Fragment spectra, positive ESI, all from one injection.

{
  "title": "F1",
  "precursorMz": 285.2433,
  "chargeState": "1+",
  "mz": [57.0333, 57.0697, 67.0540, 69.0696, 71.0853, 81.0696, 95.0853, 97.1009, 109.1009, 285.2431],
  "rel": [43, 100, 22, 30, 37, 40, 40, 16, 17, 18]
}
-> The ion is C17H33O3+. Eluted at 565 s.
Peak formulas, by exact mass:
m/z 285.2431 C17H33O3+ (precursor)
m/z 109.1009 C8H13+ (loss of C9H20O3)
m/z 97.1009 C7H13+ (loss of C10H20O3)
m/z 95.0853 C7H11+ (loss of C10H22O3)
m/z 81.0696 C6H9+
m/z 71.0853 C5H11+
m/z 69.0696 C5H9+
m/z 67.0540 C5H7+
m/z 57.0697 C4H9+
m/z 57.0333 C3H5O+

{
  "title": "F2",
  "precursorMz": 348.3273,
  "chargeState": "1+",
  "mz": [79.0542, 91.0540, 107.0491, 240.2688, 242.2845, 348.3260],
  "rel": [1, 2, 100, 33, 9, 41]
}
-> The ion is C23H42NO+. Eluted at 572 s.
Peak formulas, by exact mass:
m/z 348.3260 C23H42NO+ (precursor)
m/z 242.2845 C16H36N+ (loss of C7H6O)
m/z 240.2688 C16H34N+ (loss of C7H8O)
m/z 107.0491 C7H7O+

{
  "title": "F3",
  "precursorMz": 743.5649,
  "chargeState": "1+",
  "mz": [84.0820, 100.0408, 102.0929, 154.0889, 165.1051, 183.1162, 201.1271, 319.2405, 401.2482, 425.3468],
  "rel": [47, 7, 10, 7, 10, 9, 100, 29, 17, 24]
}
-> Likely formula C38H74N6O8 ([M+H]+, ion C38H75N6O8+). Eluted at 573 s.
Chance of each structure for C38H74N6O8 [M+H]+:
CC(C)CCCCCCCCCCCC(=O)N(O)CCCCCNC(=O)CCC(=O)N(O)CCCCCNC(=O)CCC(=O)N(O)CCCCCN: 0.30
something else: 0.70
Peak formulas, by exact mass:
m/z 401.2482 C28H33O2+
m/z 201.1271 C14H17O+
m/z 183.1162 C14H15+

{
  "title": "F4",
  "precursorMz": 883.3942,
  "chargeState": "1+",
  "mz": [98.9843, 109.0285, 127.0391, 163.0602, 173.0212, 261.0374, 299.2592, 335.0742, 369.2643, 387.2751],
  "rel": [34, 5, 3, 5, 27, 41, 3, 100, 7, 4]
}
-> Unknown. Eluted at 576 s.

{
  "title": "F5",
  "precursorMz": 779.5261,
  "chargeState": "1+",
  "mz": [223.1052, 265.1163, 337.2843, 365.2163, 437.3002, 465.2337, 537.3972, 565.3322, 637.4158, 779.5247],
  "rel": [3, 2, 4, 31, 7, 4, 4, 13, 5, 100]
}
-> No confident match or formula. Eluted at 576 s.

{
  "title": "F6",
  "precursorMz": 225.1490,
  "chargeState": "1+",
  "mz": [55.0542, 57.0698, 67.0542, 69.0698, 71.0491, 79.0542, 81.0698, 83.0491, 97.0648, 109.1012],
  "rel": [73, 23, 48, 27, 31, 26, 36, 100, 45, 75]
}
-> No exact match. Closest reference: Jasmonic acid, CCC=CCC1C(=O)CCC1CC(=O)O ([M+H]+ 211.1329), shifted by +14.0157 (+CH2). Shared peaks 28, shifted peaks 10. Ion C13H21O3+, neutral C13H20O3. Treat the relationship as a lead only. Eluted at 578 s.
Peak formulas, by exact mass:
m/z 109.1012 C8H13+ (loss of C5H8O3)
m/z 97.0648 C6H9O+ (loss of C7H12O2)
m/z 83.0491 C5H7O+ (loss of C8H14O2)
m/z 81.0698 C6H9+ (loss of C7H12O3)
m/z 79.0542 C6H7+ (loss of C7H14O3)
m/z 71.0491 C4H7O+ (loss of C9H14O2)
m/z 69.0698 C5H9+ (loss of C8H12O3)
m/z 67.0542 C5H7+ (loss of C8H14O3)
m/z 57.0698 C4H9+ (loss of C9H12O3)
m/z 55.0542 C4H7+ (loss of C9H14O3)

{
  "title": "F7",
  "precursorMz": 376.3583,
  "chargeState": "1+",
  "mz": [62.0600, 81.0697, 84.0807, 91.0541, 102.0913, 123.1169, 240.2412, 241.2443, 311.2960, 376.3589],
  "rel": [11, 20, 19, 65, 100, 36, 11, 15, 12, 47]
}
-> The ion is C25H46NO+. Class: Benzene and substituted derivatives. Eluted at 579 s.
Peak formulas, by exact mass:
m/z 376.3589 C25H46NO+ (precursor)
m/z 123.1169 C9H15+
m/z 102.0913 C5H12NO+
m/z 91.0541 C7H7+
m/z 84.0807 C5H10N+
m/z 81.0697 C6H9+
m/z 62.0600 C2H8NO+

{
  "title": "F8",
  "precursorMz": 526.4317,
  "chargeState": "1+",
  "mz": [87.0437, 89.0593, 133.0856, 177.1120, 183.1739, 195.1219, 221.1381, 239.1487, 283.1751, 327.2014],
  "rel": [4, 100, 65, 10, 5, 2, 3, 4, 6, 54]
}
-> Likely formula C27H56O8 ([M+NH4]+, ion C27H60NO8+). Class: Organooxygen compounds. Eluted at 579 s.
Chance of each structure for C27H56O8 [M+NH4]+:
CCCCCCCCCCCCCOCCOCCOCCOCCOCCOCCOCCO: 0.19
CCCCCCCCCCCC(C)OCCOCCOCCOCCOCCOCCOCCO (in silico): 0.10
something else: 0.71
Peak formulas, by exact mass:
m/z 327.2014 C14H31O8+ (loss of C13H29N)
m/z 283.1751 C12H27O7+
m/z 239.1487 C10H23O6+
m/z 183.1739 C12H23O+

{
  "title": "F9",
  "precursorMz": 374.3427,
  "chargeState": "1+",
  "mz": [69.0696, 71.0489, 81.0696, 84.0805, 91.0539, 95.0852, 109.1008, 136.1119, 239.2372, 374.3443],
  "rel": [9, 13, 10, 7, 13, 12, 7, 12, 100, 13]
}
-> Likely formula C25H44NO ([M]+, ion C25H44NO+). Class: Benzene and substituted derivatives. Eluted at 579 s.
Chance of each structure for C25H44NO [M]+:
CCCCCCCCCCCC(=O)CCCC[N+](C)(C)Cc1ccccc1 (in silico): 0.15
CCCCCCCCCCCCC(=O)CCC[N+](C)(C)Cc1ccccc1 (in silico): 0.06
something else: 0.79
Peak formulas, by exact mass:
m/z 374.3443 C25H44NO+ (precursor)
m/z 239.2372 C16H31O+ (loss of C9H13N)
m/z 136.1119 C9H14N+
m/z 109.1008 C8H13+
m/z 95.0852 C7H11+
m/z 91.0539 C7H7+
m/z 84.0805 C5H10N+
m/z 81.0696 C6H9+
m/z 71.0489 C4H7O+
m/z 69.0696 C5H9+

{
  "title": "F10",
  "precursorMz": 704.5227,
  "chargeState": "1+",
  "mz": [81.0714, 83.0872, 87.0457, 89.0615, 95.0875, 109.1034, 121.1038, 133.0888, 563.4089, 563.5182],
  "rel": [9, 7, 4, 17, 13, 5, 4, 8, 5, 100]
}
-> The ion is C38H75NO8P+. Eluted at 582 s.
Peak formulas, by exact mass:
m/z 563.5182 C33H72O4P+ (loss of C5H3NO4)
m/z 563.4089 C30H60O7P+ (loss of C8H15NO)

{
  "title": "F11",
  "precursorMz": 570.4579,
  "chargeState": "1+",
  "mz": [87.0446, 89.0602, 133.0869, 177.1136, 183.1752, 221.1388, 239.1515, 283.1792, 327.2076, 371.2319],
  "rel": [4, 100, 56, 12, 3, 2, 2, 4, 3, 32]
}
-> Likely formula C29H60O9 ([M+NH4]+, ion C29H64NO9+). Class: Organooxygen compounds. Eluted at 582 s.
Chance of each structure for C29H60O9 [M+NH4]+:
CCCCCCCCCCCC(C)OCCOCCOCCOCCOCCOCCOCCOCCO: 0.26
CCCCCCCCCCCCCOCCOCCOCCOCCOCCOCCOCCOCCO: 0.14
CCCCCCCCCCC(CC)OCCOCCOCCOCCOCCOCCOCCOCCO (in silico): 0.04
CCCCCCC(CCCCCC)OCCOCCOCCOCCOCCOCCOCCOCCO (in silico): 0.03
something else: 0.53
Peak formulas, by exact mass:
m/z 133.0869 C6H13O3+
m/z 89.0602 C4H9O2+
m/z 87.0446 C4H7O2+

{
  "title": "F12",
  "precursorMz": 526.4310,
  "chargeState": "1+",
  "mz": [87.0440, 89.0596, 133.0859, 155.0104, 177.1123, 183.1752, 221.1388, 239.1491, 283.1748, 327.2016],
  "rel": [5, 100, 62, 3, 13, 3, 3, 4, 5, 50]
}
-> Likely formula C27H56O8 ([M+NH4]+, ion C27H60NO8+). Eluted at 585 s.
Chance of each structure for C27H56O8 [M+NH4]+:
CCCCCCCCCCCCCOCCOCCOCCOCCOCCOCCOCCO: 0.19
CCCCCCCCCCCC(C)OCCOCCOCCOCCOCCOCCOCCO (in silico): 0.10
something else: 0.71
Peak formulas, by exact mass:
m/z 327.2016 C14H31O8+ (loss of C13H29N)
m/z 283.1748 C12H27O7+
m/z 239.1491 C10H23O6+
m/z 87.0440 C4H7O2+

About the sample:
Source: Streptomyces coelicolor
Mass spectrometer: Orbitrap ID-X
Method: Orbitrap ID-X LC-MS/MS
Extract: butanol
Study: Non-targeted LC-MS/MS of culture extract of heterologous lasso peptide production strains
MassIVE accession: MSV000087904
